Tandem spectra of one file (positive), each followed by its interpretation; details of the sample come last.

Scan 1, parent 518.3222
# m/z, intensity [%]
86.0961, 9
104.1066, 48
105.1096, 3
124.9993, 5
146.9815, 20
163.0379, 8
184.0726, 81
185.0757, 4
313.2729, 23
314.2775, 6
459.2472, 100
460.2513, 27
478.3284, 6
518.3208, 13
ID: C24H50NO7P, [M+Na]+: LPC 16:0 or an isomer (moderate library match). Branching and the place of the chain on the backbone are not determined. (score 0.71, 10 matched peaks). Retention time: 7.1 min.

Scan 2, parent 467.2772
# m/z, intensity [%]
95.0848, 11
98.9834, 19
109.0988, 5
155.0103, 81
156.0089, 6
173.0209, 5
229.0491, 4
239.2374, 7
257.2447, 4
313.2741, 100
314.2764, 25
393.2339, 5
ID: Ion formula C22H44O8P+; adduct and structure open. Estimated probability 0.95. Retention time: 7.1 min.

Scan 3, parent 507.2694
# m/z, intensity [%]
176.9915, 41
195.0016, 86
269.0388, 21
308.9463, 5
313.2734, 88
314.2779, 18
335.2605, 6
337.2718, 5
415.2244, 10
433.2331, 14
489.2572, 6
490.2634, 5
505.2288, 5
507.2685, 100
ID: [M+Na]+ of LPG 16:0, C22H45O9P. Estimated probability 0.90. Retention time: 7.1 min.

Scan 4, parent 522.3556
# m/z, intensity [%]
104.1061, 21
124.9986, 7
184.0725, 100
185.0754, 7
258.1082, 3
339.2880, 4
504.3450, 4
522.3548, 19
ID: Lipid: LPC 18:1 (C26H52NO7P, [M+H]+). Double-bond position and branching are not determined. Retention time: 7.2 min.

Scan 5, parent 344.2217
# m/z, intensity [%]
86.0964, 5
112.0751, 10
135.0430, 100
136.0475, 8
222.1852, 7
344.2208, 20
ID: Putatively Piperolein B (C21H29NO3, [M+H]+): O=C(CCCCCCC=Cc1ccc2c(c1)OCO2)N1CCCCC1. Retention time: 7.4 min.

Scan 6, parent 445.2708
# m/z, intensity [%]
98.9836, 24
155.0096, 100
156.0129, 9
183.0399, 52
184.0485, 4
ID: Ion formula C23H42O6P+; adduct and structure open. Another ion of the same compound would help confirm this. Estimated probability 0.97. Retention time: 7.5 min.

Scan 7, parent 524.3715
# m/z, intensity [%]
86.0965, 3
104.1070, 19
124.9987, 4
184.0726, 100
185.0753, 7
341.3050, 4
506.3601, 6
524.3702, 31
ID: Level 3: LPC 18:0 | C26H54NO7P | [M+H]+. The spectrum gives chain length, not branching or attachment site. Retention time: 7.6 min.

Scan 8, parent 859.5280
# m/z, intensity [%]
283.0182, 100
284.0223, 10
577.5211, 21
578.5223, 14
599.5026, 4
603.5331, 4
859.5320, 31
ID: Ion C43H81NaO13P+, likely [M+Na]+ of C43H81O13P; structure open. Estimated probability 0.97. Retention time: 8.7 min.

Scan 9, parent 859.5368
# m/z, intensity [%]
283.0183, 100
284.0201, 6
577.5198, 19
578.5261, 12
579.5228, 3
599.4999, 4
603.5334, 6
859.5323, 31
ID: Ion C43H81NaO13P+, likely [M+Na]+ of C43H81O13P; structure open. Estimated probability 0.97. Retention time: 8.7 min.

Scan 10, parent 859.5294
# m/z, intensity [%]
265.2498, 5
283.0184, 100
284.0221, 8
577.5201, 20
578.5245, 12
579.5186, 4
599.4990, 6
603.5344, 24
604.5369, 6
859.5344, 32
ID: Ion C43H81NaO13P+, likely [M+Na]+ of C43H81O13P; structure open. Estimated probability 0.97. Retention time: 9.3 min.

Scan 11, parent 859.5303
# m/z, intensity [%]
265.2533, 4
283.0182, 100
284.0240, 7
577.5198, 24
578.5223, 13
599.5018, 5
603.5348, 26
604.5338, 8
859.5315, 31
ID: Ion C43H81NaO13P+, likely [M+Na]+ of C43H81O13P; structure open. Estimated probability 0.97. Retention time: 9.4 min.

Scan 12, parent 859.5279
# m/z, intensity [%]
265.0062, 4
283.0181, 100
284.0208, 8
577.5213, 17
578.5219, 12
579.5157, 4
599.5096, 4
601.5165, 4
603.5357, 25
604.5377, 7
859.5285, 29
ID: Ion C43H81NaO13P+, likely [M+Na]+ of C43H81O13P; structure open. Estimated probability 0.96. Retention time: 9.4 min.

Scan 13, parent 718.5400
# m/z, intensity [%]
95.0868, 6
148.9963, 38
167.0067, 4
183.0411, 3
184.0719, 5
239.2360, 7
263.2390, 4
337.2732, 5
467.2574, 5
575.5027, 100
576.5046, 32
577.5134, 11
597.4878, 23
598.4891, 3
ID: Ion formula C39H77NO8P+; adduct and structure open. Estimated probability 0.93. Retention time: 9.5 min.

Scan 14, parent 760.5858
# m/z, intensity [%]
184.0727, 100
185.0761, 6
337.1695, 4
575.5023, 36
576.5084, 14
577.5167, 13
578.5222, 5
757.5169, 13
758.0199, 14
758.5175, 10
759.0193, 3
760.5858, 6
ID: [M+H]+ of PC 34:1, C42H82NO8P (rule-based lipid annotation). Retention time: 10.0 min.

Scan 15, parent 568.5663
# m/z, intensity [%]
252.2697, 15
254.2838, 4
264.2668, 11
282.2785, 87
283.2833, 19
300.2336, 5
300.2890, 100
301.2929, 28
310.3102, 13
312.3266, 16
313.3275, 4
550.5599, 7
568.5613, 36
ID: Ion formula C36H74NO3+; adduct and structure open. Estimated probability 0.92. Retention time: 10.0 min.

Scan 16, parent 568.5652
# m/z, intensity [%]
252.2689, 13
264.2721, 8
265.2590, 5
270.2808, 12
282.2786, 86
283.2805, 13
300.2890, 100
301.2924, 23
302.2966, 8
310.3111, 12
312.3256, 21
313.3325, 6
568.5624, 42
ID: Ion formula C36H74NO3+; adduct and structure open. Estimated probability 0.92. Retention time: 10.0 min.

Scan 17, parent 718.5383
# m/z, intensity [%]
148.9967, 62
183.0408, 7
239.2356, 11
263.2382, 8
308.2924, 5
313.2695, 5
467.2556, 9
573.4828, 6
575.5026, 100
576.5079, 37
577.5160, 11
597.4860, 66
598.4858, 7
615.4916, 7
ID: Ion formula C39H77NO8P+; adduct and structure open. Estimated probability 0.93. Retention time: 10.4 min.

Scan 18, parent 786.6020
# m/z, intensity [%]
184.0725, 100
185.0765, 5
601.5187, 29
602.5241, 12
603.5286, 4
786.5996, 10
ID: [M+H]+ of PC 36:2, C44H84NO8P (rule-based lipid annotation). Sum composition; the individual chains are not resolved. Retention time: 10.5 min.

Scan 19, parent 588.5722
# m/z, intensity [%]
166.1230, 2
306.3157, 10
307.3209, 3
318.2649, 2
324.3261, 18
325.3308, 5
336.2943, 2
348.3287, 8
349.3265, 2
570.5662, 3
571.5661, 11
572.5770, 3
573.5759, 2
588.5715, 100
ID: Ion C39H74NO2+, likely [M+H-H2O]+ of C39H75NO3; structure open. Estimated probability 0.91. Retention time: 11.2 min.

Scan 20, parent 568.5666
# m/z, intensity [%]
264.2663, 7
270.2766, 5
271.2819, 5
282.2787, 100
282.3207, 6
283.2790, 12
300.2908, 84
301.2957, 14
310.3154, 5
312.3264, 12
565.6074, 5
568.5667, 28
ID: Ion formula C36H74NO3+; adduct and structure open. Estimated probability 0.92. Retention time: 12.9 min.

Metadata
Source given for the study: food metagenome
MS platform: maXis
Run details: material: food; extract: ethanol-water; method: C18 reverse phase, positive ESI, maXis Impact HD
Project: GFOP - Food - Plate1-26;28
MassIVE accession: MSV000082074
